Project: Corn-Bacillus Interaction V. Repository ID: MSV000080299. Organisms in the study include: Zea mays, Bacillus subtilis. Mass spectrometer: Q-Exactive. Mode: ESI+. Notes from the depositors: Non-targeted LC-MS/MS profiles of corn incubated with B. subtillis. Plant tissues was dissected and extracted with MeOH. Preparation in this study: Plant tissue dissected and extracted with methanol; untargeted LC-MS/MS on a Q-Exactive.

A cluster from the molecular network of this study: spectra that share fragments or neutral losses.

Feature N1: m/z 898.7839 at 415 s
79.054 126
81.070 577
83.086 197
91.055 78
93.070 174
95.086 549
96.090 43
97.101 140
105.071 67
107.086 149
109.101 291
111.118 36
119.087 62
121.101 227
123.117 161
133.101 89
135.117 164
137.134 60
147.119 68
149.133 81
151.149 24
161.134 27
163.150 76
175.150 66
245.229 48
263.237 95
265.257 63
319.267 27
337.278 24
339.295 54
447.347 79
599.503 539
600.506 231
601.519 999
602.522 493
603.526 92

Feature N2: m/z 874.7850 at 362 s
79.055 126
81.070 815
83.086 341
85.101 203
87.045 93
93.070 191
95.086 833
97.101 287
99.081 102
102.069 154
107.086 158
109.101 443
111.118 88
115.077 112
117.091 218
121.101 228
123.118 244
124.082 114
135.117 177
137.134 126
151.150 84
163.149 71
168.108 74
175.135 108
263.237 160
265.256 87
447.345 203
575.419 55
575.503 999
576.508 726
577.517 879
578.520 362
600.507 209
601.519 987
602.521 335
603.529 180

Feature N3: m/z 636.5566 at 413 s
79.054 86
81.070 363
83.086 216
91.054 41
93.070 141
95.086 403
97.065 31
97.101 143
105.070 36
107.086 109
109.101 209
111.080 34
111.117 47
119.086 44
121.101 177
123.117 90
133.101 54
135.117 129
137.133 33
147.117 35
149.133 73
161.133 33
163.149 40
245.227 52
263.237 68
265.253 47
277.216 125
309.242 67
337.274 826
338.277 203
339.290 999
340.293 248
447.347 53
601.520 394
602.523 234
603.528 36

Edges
N2 vs N3: delta m/z 238.228, +C16H30O
N1 vs N3: delta m/z 262.227, +C18H30O

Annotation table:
N2: triacylglycerol; TG 52:3; C55H100O6; [M+NH4]+.
N3: Assigned ions: 339.290 C21H39O3+, 337.274 C21H37O3+, 95.086 C7H11+. diacylglycerol; DG 18:1_18:2; C39H70O5; [M+NH4]+. Double-bond positions are not determined.
N1: Level 3: TG 54:5 | C57H100O6 | [M+NH4]+. Sum composition; the individual chains are not resolved.
